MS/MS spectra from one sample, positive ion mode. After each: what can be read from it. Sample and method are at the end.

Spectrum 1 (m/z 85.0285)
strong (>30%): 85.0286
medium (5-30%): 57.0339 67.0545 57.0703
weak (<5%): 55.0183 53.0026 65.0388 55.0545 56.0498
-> Composition C4H5O2+; not identified further. Possibly formed in the source. Confidence 0.97. Observed at 2 s.
Peak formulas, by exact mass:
m/z 53.0026 C3HO+ (loss of CH4O)
m/z 55.0183 C3H3O+ (loss of CH2O)
m/z 57.0339 C3H5O+ (loss of CO)
m/z 85.0286 C4H5O2+ (precursor)

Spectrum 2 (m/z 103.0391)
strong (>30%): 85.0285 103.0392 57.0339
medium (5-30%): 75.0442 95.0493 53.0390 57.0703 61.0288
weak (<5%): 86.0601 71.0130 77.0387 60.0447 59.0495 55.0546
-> C4H7O3+; most likely C4H6O3 as [M+H]+. No structure assigned. Confidence 0.99. Observed at 4 s.
Peak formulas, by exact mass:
m/z 57.0339 C3H5O+ (loss of CH2O2)
m/z 61.0288 C2H5O2+ (loss of C2H2O)
m/z 71.0130 C3H3O2+ (loss of CH4O)
m/z 75.0442 C3H7O2+ (loss of CO)
m/z 85.0285 C4H5O2+ (loss of H2O)
m/z 103.0392 C4H7O3+ (precursor)
Possible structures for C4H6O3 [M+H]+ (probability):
2-Oxobutyric acid, CCC(=O)C(=O)O 12%
3-hydroxy-2-methoxyprop-2-enal, COC(C=O)=CO 10%
Methyl pyruvate, COC(=O)C(C)=O 5%
Acetoacetic acid, CC(=O)CC(=O)O 4%
none of these 69%

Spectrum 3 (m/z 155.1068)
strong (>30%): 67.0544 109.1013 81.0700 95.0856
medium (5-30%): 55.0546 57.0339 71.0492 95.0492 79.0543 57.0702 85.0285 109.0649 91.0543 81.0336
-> C9H15O2+; most likely C9H14O2 as [M+H]+. No structure assigned. Confidence 0.85. Observed at 5 s.
Peak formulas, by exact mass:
m/z 55.0546 C4H7+
m/z 57.0339 C3H5O+ (loss of C6H10O)
m/z 57.0702 C4H9+ (loss of C5H6O2)
m/z 67.0544 C5H7+ (loss of C4H8O2)
m/z 71.0492 C4H7O+ (loss of C5H8O)
m/z 79.0543 C6H7+ (loss of C3H8O2)
m/z 81.0336 C5H5O+ (loss of C4H10O)
m/z 81.0700 C6H9+ (loss of C3H6O2)
m/z 85.0285 C4H5O2+ (loss of C5H10)
m/z 91.0543 C7H7+ (loss of C2H8O2)
m/z 95.0492 C6H7O+ (loss of C3H8O)
m/z 95.0856 C7H11+ (loss of C2H4O2)
m/z 109.0649 C7H9O+ (loss of C2H6O)
m/z 109.1013 C8H13+ (loss of CH2O2)

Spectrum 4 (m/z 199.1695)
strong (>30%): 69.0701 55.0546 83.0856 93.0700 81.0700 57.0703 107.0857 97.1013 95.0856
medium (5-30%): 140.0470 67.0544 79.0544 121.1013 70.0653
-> Precursor ion composition C12H23O2+; no structure assigned. Observed at 7 s.
Peak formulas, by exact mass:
m/z 55.0546 C4H7+
m/z 57.0703 C4H9+
m/z 67.0544 C5H7+
m/z 69.0701 C5H9+
m/z 79.0544 C6H7+
m/z 81.0700 C6H9+
m/z 83.0856 C6H11+
m/z 93.0700 C7H9+
m/z 95.0856 C7H11+
m/z 97.1013 C7H13+
m/z 107.0857 C8H11+ (loss of C4H12O2)
m/z 121.1013 C9H13+ (loss of C3H10O2)

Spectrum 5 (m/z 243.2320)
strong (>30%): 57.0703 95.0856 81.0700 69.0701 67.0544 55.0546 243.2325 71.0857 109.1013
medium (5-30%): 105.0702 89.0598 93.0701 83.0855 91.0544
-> Ion C15H31O2+; neutral C15H30O2, RDBE 1; structure open. Observed at 9 s.
Peak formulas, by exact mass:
m/z 55.0546 C4H7+
m/z 57.0703 C4H9+
m/z 67.0544 C5H7+
m/z 69.0701 C5H9+
m/z 71.0857 C5H11+
m/z 81.0700 C6H9+
m/z 83.0855 C6H11+
m/z 93.0701 C7H9+
m/z 95.0856 C7H11+
m/z 109.1013 C8H13+
m/z 243.2325 C15H31O2+ (precursor)

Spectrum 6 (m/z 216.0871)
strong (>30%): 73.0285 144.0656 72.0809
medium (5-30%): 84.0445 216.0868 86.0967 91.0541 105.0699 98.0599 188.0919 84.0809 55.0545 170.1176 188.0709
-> Composition C9H14NO5+; not identified further. Confidence 0.99. Observed at 9 s.
Peak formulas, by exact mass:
m/z 55.0545 C4H7+
m/z 72.0809 C4H10N+
m/z 73.0285 C3H5O2+
m/z 84.0445 C4H6NO+
m/z 84.0809 C5H10N+
m/z 86.0967 C5H12N+
m/z 91.0541 C7H7+
m/z 98.0599 C5H8NO+
m/z 105.0699 C8H9+
m/z 144.0656 C6H10NO3+ (loss of C3H4O2)
m/z 188.0919 C8H14NO4+ (loss of CO)
m/z 216.0868 C9H14NO5+ (precursor)

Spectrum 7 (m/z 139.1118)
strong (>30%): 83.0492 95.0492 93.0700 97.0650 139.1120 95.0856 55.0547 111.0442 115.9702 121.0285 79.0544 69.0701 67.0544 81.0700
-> Precursor ion composition C9H15O+; no structure assigned. Observed at 13 s.
Peak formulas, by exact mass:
m/z 55.0547 C4H7+ (loss of C5H8O)
m/z 67.0544 C5H7+ (loss of C4H8O)
m/z 69.0701 C5H9+ (loss of C4H6O)
m/z 79.0544 C6H7+ (loss of C3H8O)
m/z 81.0700 C6H9+ (loss of C3H6O)
m/z 83.0492 C5H7O+ (loss of C4H8)
m/z 93.0700 C7H9+ (loss of C2H6O)
m/z 95.0492 C6H7O+ (loss of C3H8)
m/z 95.0856 C7H11+ (loss of C2H4O)
m/z 97.0650 C6H9O+ (loss of C3H6)
m/z 139.1120 C9H15O+ (precursor)

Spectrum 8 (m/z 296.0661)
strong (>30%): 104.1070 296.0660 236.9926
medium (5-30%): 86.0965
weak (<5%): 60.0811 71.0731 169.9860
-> [M+K]+ of C8H20NO6P: Glycero-3-phosphocholine, C[N+](C)(C)CCOP(=O)([O-])OCC(O)CO. Confidence 0.95. Observed at 15 s.
Peak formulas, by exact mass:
m/z 86.0965 C5H12N+
m/z 104.1070 C5H14NO+ choline
m/z 236.9926 C5H11KO6P+ (piece *CCOP(=O)([O-])OCC(O)CO)
m/z 296.0660 C8H20KNO6P+ (precursor)
Possible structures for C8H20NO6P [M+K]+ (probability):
Glycero-3-phosphocholine, C[N+](C)(C)CCOP(=O)([O-])OCC(O)CO 95%
none of these 5%

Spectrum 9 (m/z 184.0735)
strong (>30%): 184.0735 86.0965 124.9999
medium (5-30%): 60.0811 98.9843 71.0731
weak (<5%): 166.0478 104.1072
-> Composition C5H15NO4P+; not identified further. Confidence 1.00. Observed at 17 s.
Peak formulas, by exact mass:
m/z 60.0811 C3H10N+
m/z 86.0965 C5H12N+ (loss of H3PO4)
m/z 98.9843 H4O4P+ (loss of C5H11N)
m/z 104.1072 C5H14NO+ (loss of HPO3)
m/z 124.9999 C2H6O4P+ (loss of C3H9N)
m/z 184.0735 C5H15NO4P+ (precursor)
Possible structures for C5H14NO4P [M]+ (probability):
Phosphocholine, C[N+](C)(C)CCOP(=O)([O-])O 48%
none of these 52%

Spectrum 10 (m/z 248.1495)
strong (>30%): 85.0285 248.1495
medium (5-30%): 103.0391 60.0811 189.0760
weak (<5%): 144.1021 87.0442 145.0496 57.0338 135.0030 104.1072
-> [M+H]+ of CAR 4:0;O, C11H21NO5; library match, given at the level the spectrum supports. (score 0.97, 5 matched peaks). Observed at 18 s.
Peak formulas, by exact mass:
m/z 60.0811 C3H10N+
m/z 85.0285 C4H5O2+
m/z 103.0391 C4H7O3+
m/z 144.1021 C7H14NO2+
m/z 189.0760 C8H13O5+ (loss of C3H9N)
m/z 248.1495 C11H22NO5+ (precursor)

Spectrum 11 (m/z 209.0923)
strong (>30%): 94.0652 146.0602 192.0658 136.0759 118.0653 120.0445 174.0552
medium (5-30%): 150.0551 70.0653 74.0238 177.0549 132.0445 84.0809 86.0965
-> Formula C10H12N2O3, ion [M+H]+. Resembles Kynurenine (C(=O)(CC(N)C(=O)O)c1ccccc1N) but not peak for peak; possibly an isomer. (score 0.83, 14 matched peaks). Observed at 30 s.
Peak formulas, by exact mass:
m/z 74.0238 C2H4NO2+
m/z 94.0652 C6H8N+
m/z 118.0653 C8H8N+ (loss of C2H5NO3)
m/z 120.0445 C7H6NO+ (loss of C3H7NO2)
m/z 132.0445 C8H6NO+ (loss of C2H7NO2)
m/z 136.0759 C8H10NO+ (loss of C2H3NO2)
m/z 146.0602 C9H8NO+ (loss of CH5NO2)
m/z 150.0551 C8H8NO2+ (loss of C2H5NO)
m/z 174.0552 C10H8NO2+ (loss of H2O + NH3)
m/z 192.0658 C10H10NO3+ (loss of NH3)

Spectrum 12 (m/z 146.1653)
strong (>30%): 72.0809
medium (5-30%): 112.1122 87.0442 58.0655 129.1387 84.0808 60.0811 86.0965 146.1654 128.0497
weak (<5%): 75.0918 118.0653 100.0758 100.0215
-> [M+H]+ of spermidine (C7H19N3); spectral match. C(N)CCCNCCCN. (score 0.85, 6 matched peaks). Observed at 33 s.
Peak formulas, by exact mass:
m/z 58.0655 C3H8N+ (loss of C4H12N2)
m/z 72.0809 C4H10N+ (piece *CCCCN)
m/z 75.0918 C3H11N2+ (loss of C4H9N)
m/z 129.1387 C7H17N2+ (loss of NH3)
m/z 146.1654 C7H20N3+ (precursor)

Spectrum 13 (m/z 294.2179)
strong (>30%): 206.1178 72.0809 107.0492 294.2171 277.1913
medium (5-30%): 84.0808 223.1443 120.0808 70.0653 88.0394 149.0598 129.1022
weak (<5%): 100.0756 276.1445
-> Composition C16H28N3O2+; not identified further. Confidence 0.99. Observed at 33 s.
Peak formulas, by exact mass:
m/z 70.0653 C4H8N+
m/z 72.0809 C4H10N+
m/z 84.0808 C5H10N+
m/z 88.0394 C3H6NO2+
m/z 100.0756 C5H10NO+
m/z 107.0492 C7H7O+
m/z 120.0808 C8H10N+
m/z 129.1022 C6H13N2O+
m/z 149.0598 C9H9O2+
m/z 206.1178 C12H16NO2+ (loss of C4H12N2)
m/z 223.1443 C12H19N2O2+ (loss of C4H9N)
m/z 277.1913 C16H25N2O2+ (loss of NH3)
m/z 294.2171 C16H28N3O2+ (precursor)

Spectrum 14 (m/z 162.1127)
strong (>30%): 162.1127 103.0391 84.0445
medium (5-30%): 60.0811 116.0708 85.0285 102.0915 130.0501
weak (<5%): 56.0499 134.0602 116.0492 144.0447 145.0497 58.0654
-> Composition C7H16NO3+; not identified further. Likely class: Organonitrogen compounds. Confidence 1.00. Observed at 38 s.
Peak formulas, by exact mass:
m/z 56.0499 C3H6N+
m/z 58.0654 C3H8N+
m/z 60.0811 C3H10N+
m/z 84.0445 C4H6NO+ (loss of C3H10O2)
m/z 85.0285 C4H5O2+ (loss of C3H11NO)
m/z 102.0915 C5H12NO+ (loss of C2H4O2)
m/z 103.0391 C4H7O3+ (loss of C3H9N)
m/z 116.0708 C5H10NO2+ (loss of C2H6O)
m/z 162.1127 C7H16NO3+ (precursor)

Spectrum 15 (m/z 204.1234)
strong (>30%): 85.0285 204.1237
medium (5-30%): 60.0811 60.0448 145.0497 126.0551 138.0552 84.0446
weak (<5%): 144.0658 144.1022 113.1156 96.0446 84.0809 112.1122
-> Formula C9H17NO4, ion [M+H]+. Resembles Acetylcarnitine (C(C(CC(=O)[O-])OC(C)=O)[N+](C)(C)C) but not peak for peak; possibly an isomer. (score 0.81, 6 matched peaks). Observed at 38 s.
Peak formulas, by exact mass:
m/z 60.0811 C3H10N+
m/z 84.0809 C5H10N+
m/z 85.0285 C4H5O2+
m/z 144.1022 C7H14NO2+ (loss of C2H4O2)
m/z 145.0497 C6H9O4+ (loss of C3H9N)
m/z 204.1237 C9H18NO4+ (precursor)

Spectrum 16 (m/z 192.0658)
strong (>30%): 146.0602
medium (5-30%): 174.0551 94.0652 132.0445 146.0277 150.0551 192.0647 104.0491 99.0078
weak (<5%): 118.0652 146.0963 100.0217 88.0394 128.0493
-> Composition C10H10NO3+; not identified further. Confidence 1.00. Observed at 41 s.
Peak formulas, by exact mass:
m/z 94.0652 C6H8N+ (loss of C4H2O3)
m/z 99.0078 C4H3O3+ (loss of C6H7N)
m/z 104.0491 C7H6N+ (loss of C3H4O3)
m/z 132.0445 C8H6NO+ (loss of C2H4O2)
m/z 146.0602 C9H8NO+ (loss of CH2O2)
m/z 150.0551 C8H8NO2+ (loss of C2H2O)
m/z 174.0551 C10H8NO2+ (loss of H2O)
m/z 192.0647 C10H10NO3+ (precursor)

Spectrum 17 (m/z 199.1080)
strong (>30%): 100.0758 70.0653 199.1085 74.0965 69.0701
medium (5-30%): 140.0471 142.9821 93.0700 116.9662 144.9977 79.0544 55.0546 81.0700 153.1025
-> Composition C9H15N2O3+; not identified further. Confidence 0.99. Observed at 49 s.
Peak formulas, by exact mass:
m/z 55.0546 C4H7+
m/z 69.0701 C5H9+
m/z 70.0653 C4H8N+
m/z 74.0965 C4H12N+
m/z 79.0544 C6H7+
m/z 81.0700 C6H9+
m/z 93.0700 C7H9+
m/z 100.0758 C5H10NO+ (loss of C4H5NO2)
m/z 140.0471 C7H8O3+•
m/z 153.1025 C8H13N2O+ (loss of CH2O2)
m/z 199.1085 C9H15N2O3+ (precursor)

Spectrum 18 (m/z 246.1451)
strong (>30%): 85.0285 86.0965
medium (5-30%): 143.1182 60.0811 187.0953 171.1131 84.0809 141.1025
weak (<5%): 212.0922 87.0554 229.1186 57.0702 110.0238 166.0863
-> C10H20N3O4+; most likely C10H19N3O4 as [M+H]+. No structure assigned. Confidence 0.98. Observed at 51 s.
Peak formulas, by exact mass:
m/z 60.0811 C3H10N+
m/z 84.0809 C5H10N+
m/z 85.0285 C4H5O2+
m/z 86.0965 C5H12N+
m/z 87.0554 C3H7N2O+
m/z 141.1025 C7H13N2O+
m/z 143.1182 C7H15N2O+
m/z 171.1131 C8H15N2O2+ (loss of C2H5NO2)

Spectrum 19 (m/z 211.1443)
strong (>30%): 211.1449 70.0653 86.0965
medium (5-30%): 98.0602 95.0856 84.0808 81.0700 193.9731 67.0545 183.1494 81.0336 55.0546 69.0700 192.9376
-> C11H19N2O2+; most likely C11H18N2O2 as [M+H]+. No structure assigned. Confidence 0.99. Observed at 52 s.
Peak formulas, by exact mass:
m/z 55.0546 C4H7+
m/z 67.0545 C5H7+
m/z 69.0700 C5H9+
m/z 70.0653 C4H8N+
m/z 81.0336 C5H5O+
m/z 81.0700 C6H9+
m/z 84.0808 C5H10N+
m/z 86.0965 C5H12N+
m/z 95.0856 C7H11+
m/z 98.0602 C5H8NO+
m/z 183.1494 C10H19N2O+ (loss of CO)
m/z 211.1449 C11H19N2O2+ (precursor)
Possible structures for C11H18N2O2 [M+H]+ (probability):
Cyclo(proline-leucine), CC(C)CC1NC(=O)C2CCCN2C1=O 48%
none of these 52%

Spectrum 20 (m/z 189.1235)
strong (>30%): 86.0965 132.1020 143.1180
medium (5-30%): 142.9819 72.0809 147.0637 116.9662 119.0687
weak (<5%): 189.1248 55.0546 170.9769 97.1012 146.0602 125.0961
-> C8H17N2O3+; most likely C8H16N2O3 as [M+H]+. No structure assigned. Likely class: Carboxylic acids and derivatives. Confidence 0.92. Observed at 59 s.
Peak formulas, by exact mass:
m/z 55.0546 C4H7+
m/z 72.0809 C4H10N+
m/z 86.0965 C5H12N+
m/z 132.1020 C6H14NO2+ (loss of C2H3NO)
m/z 143.1180 C7H15N2O+ (loss of CH2O2)
m/z 189.1248 C8H17N2O3+ (precursor)
Possible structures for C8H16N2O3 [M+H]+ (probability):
Gly-Ile, CCC(C)C(NC(=O)CN)C(=O)O 15%
Gly-Leu, CC(C)CC(NC(=O)CN)C(=O)O 12%
none of these 73%

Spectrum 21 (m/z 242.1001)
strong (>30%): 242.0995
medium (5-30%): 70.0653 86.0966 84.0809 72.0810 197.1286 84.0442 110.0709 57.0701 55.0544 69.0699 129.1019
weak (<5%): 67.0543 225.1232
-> C9H17NNaO5+; most likely C9H17NO5 as [M+Na]+. No structure assigned. Confidence 0.96. Observed at 70 s.
Peak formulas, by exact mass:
m/z 55.0544 C4H7+
m/z 57.0701 C4H9+
m/z 67.0543 C5H7+
m/z 69.0699 C5H9+
m/z 70.0653 C4H8N+
m/z 72.0810 C4H10N+
m/z 84.0442 C4H6NO+
m/z 84.0809 C5H10N+
m/z 86.0966 C5H12N+
m/z 242.0995 C9H17NNaO5+ (precursor)
Possible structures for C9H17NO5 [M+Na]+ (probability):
pantothenic acid, CC(C)(CO)C(O)C(=O)NCCC(=O)O 36%
CC(C)(CO)C(O)C(=O)OCCC(N)=O 4%
none of these 60%

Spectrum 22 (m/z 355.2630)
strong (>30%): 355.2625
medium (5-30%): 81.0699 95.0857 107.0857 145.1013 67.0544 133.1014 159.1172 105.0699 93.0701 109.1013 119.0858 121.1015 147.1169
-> The ion is best explained as C24H35O2+. Observed at 82 s.
Peak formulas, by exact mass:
m/z 67.0544 C5H7+
m/z 81.0699 C6H9+
m/z 93.0701 C7H9+
m/z 95.0857 C7H11+
m/z 105.0699 C8H9+
m/z 107.0857 C8H11+
m/z 109.1013 C8H13+
m/z 119.0858 C9H11+
m/z 121.1015 C9H13+
m/z 133.1014 C10H13+
m/z 145.1013 C11H13+
m/z 147.1169 C11H15+
m/z 159.1172 C12H15+
m/z 355.2625 C24H35O2+ (precursor)

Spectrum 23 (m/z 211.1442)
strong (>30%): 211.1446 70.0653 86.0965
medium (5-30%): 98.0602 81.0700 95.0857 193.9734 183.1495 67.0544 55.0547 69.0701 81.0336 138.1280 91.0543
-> C11H19N2O2+; most likely C11H18N2O2 as [M+H]+. No structure assigned. Confidence 0.98. Observed at 110 s.
Peak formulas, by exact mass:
m/z 55.0547 C4H7+
m/z 67.0544 C5H7+
m/z 69.0701 C5H9+
m/z 70.0653 C4H8N+
m/z 81.0336 C5H5O+
m/z 81.0700 C6H9+
m/z 86.0965 C5H12N+
m/z 91.0543 C7H7+
m/z 95.0857 C7H11+
m/z 98.0602 C5H8NO+
m/z 138.1280 C9H16N+ (loss of C2H3NO2)
m/z 183.1495 C10H19N2O+ (loss of CO)
m/z 211.1446 C11H19N2O2+ (precursor)
Possible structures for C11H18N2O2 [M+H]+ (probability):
Cyclo(proline-leucine), CC(C)CC1NC(=O)C2CCCN2C1=O 48%
none of these 52%

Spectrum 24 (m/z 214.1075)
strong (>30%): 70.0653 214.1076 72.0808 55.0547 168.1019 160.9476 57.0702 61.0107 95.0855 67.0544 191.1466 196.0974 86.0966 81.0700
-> Composition C10H16NO4+; not identified further. Confidence 0.98. Observed at 112 s.
Peak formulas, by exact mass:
m/z 55.0547 C4H7+
m/z 57.0702 C4H9+
m/z 67.0544 C5H7+
m/z 70.0653 C4H8N+
m/z 72.0808 C4H10N+
m/z 81.0700 C6H9+
m/z 86.0966 C5H12N+
m/z 95.0855 C7H11+
m/z 168.1019 C9H14NO2+ (loss of CH2O2)
m/z 196.0974 C10H14NO3+ (loss of H2O)
m/z 214.1076 C10H16NO4+ (precursor)

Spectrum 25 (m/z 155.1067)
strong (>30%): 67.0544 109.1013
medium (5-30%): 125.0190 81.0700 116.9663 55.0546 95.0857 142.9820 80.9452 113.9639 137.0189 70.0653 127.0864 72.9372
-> C9H15O2+; most likely C9H14O2 as [M+H]+. No structure assigned. Confidence 0.94. Observed at 115 s.
Peak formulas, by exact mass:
m/z 55.0546 C4H7+
m/z 67.0544 C5H7+ (loss of C4H8O2)
m/z 81.0700 C6H9+ (loss of C3H6O2)
m/z 95.0857 C7H11+ (loss of C2H4O2)
m/z 109.1013 C8H13+ (loss of CH2O2)
Possible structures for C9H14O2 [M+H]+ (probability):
2-nonen-4-olide, CCCCCC1C=CC(=O)O1 12%
none of these 88%

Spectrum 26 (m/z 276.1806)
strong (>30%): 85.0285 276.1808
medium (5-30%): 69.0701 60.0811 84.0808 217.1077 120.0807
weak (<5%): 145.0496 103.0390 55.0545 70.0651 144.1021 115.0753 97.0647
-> Level 3: CAR 6:0;O | C13H25NO5 | [M+H]+. Observed at 115 s.
Peak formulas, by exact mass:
m/z 55.0545 C4H7+
m/z 60.0811 C3H10N+
m/z 69.0701 C5H9+
m/z 70.0651 C4H8N+
m/z 84.0808 C5H10N+
m/z 85.0285 C4H5O2+
m/z 103.0390 C4H7O3+
m/z 120.0807 C8H10N+
m/z 145.0496 C6H9O4+
m/z 217.1077 C10H17O5+ (loss of C3H9N)
m/z 276.1808 C13H26NO5+ (precursor)

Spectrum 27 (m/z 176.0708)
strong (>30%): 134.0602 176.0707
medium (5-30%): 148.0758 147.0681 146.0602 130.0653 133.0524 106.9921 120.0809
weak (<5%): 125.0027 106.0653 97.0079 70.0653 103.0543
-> Composition C10H10NO2+; not identified further. Confidence 1.00. Observed at 128 s.
Peak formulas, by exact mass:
m/z 106.0653 C7H8N+ (loss of C3H2O2)
m/z 120.0809 C8H10N+ (loss of C2O2)
m/z 130.0653 C9H8N+ (loss of CH2O2)
m/z 134.0602 C8H8NO+ (loss of C2H2O)
m/z 146.0602 C9H8NO+ (loss of CH2O)
m/z 147.0681 C9H9NO+•
m/z 148.0758 C9H10NO+ (loss of CO)
m/z 176.0707 C10H10NO2+ (precursor)

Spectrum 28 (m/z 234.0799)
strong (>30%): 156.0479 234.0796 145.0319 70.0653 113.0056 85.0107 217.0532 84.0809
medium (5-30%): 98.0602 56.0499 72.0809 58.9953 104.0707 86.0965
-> Composition C9H16NO4S+; not identified further. Confidence 0.98. Observed at 130 s.
Peak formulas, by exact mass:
m/z 56.0499 C3H6N+
m/z 58.9953 C2H3S+
m/z 70.0653 C4H8N+
m/z 72.0809 C4H10N+
m/z 84.0809 C5H10N+
m/z 85.0107 C4H5S+
m/z 86.0965 C5H12N+
m/z 98.0602 C5H8NO+
m/z 104.0707 C4H10NO2+
m/z 113.0056 C5H5OS+
m/z 145.0319 C6H9O2S+ (loss of C3H7NO2)
m/z 156.0479 C7H10NOS+ (loss of C2H6O3)
m/z 217.0532 C9H13O4S+ (loss of NH3)
m/z 234.0796 C9H16NO4S+ (precursor)

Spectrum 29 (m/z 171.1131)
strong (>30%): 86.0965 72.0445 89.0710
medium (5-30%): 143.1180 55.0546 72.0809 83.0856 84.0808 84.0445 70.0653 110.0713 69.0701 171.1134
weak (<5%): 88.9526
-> Composition C8H15N2O2+; not identified further. Confidence 1.00. Observed at 131 s.
Peak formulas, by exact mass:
m/z 55.0546 C4H7+
m/z 69.0701 C5H9+
m/z 70.0653 C4H8N+
m/z 72.0445 C3H6NO+ (loss of C5H9NO)
m/z 72.0809 C4H10N+ (loss of C4H5NO2)
m/z 83.0856 C6H11+ (loss of C2H4N2O2)
m/z 84.0445 C4H6NO+ (loss of C4H9NO)
m/z 84.0808 C5H10N+ (loss of C3H5NO2)
m/z 86.0965 C5H12N+ (loss of C3H3NO2)
m/z 89.0710 C3H9N2O+ (loss of C5H6O)
m/z 143.1180 C7H15N2O+ (loss of CO)
m/z 171.1134 C8H15N2O2+ (precursor)
Possible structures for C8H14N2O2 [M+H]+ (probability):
2-methyl-5-propan-2-yl-2,5-dihydropyrazine-3,6-diol, CC1N=C(O)C(C(C)C)N=C1O 19%
3-(2-methylpropyl)piperazine-2,5-dione, CC(C)CC1NC(=O)CNC1=O 4%
none of these 77%

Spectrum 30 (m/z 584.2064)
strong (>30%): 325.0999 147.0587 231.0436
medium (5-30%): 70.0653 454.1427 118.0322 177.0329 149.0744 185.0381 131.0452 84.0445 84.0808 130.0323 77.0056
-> C21H38N5O10S2+; most likely C21H37N5O10S2 as [M+H]+. No structure assigned. Confidence 0.95. Observed at 133 s.
Peak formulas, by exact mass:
m/z 70.0653 C4H8N+
m/z 77.0056 C2H5OS+
m/z 84.0445 C4H6NO+
m/z 84.0808 C5H10N+
m/z 118.0322 C4H8NOS+
m/z 130.0323 C5H8NOS+
m/z 131.0452 C4H7N2O3+
m/z 147.0587 C5H11N2OS+
m/z 149.0744 C5H13N2OS+
m/z 454.1427 C15H28N5O7S2+
Possible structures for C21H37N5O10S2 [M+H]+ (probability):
CC(C)(CO)C(O)C(=O)NCCC(=O)NCCSSCC(NC(=O)CCC(N)C(=O)O)C(=O)NCC(=O)O (in silico) 23%
none of these 77%

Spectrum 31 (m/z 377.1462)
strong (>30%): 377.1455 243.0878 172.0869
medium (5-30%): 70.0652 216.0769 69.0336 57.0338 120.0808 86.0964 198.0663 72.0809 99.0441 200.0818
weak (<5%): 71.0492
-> [M+H]+ of C17H20N4O6. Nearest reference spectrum Riboflavin, Cc1cc2nc3c(=O)[nH]c(=O)nc-3n(CC(O)C(O)C(O)CO)c2cc1C; the fit is partial, so an isomer is as likely. Observed at 138 s.
Peak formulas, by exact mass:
m/z 57.0338 C3H5O+
m/z 69.0336 C4H5O+
m/z 71.0492 C4H7O+
m/z 99.0441 C5H7O2+
m/z 172.0869 C10H10N3+
m/z 198.0663 C11H8N3O+
m/z 200.0818 C11H10N3O+
m/z 216.0769 C11H10N3O2+
m/z 243.0878 C12H11N4O2+
m/z 377.1455 C17H21N4O6+ (precursor)

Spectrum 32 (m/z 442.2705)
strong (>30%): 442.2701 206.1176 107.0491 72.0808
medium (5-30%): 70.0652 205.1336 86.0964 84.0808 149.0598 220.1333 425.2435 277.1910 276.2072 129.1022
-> C25H36N3O4+; most likely C25H35N3O4 as [M+H]+. No structure assigned. Confidence 0.97. Observed at 141 s.
Peak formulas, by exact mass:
m/z 70.0652 C4H8N+
m/z 72.0808 C4H10N+
m/z 84.0808 C5H10N+
m/z 86.0964 C5H12N+
m/z 107.0491 C7H7O+
m/z 129.1022 C6H13N2O+
m/z 149.0598 C9H9O2+
m/z 205.1336 C12H17N2O+
m/z 206.1176 C12H16NO2+
m/z 220.1333 C13H18NO2+
m/z 276.2072 C16H26N3O+
m/z 277.1910 C16H25N2O2+
m/z 425.2435 C25H33N2O4+ (loss of NH3)
m/z 442.2701 C25H36N3O4+ (precursor)
Possible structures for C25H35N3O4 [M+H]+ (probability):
NCCCCN(CCCNC(=O)CCc1ccc(O)cc1)C(=O)CCc1ccc(O)cc1 (in silico) 17%
O=C(CCc1ccc(O)cc1)NCCCCNCCCNC(=O)CCc1ccc(O)cc1 (in silico) 3%
none of these 80%

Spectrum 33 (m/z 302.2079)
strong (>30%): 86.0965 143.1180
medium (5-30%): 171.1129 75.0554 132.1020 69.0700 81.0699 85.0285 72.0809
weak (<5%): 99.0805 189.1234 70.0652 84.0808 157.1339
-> C14H28N3O4+; most likely C14H27N3O4 as [M+H]+. No structure assigned. Confidence 0.98. Observed at 141 s.
Peak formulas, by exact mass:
m/z 69.0700 C5H9+
m/z 72.0809 C4H10N+
m/z 75.0554 C2H7N2O+
m/z 81.0699 C6H9+
m/z 85.0285 C4H5O2+
m/z 86.0965 C5H12N+
m/z 132.1020 C6H14NO2+
m/z 143.1180 C7H15N2O+
m/z 171.1129 C8H15N2O2+
Possible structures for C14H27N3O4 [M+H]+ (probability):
Gly-Ile-Ile, CCC(C)C(NC(=O)C(NC(=O)CN)C(C)CC)C(=O)O 17%
Gly-Leu-Ile, CCC(C)C(NC(=O)C(CC(C)C)NC(=O)CN)C(=O)O 5%
Gly-Ile-Leu, CCC(C)C(NC(=O)CN)C(=O)NC(CC(C)C)C(=O)O 4%
none of these 74%

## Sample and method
Sample origin: Mus musculus
Mass spectrometer: Q Exactive
Preparation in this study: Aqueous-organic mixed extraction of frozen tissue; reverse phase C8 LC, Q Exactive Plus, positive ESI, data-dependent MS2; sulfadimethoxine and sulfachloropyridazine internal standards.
Treatment: Trypanosoma cruzi infection
Health: Chagas disease
Method: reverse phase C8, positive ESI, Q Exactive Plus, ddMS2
Time: 12 days post infection
Setting: 5 cm from anus
Material: large intestine tissue
Project: Mice GIMap Large-Intestine Positive
Accession: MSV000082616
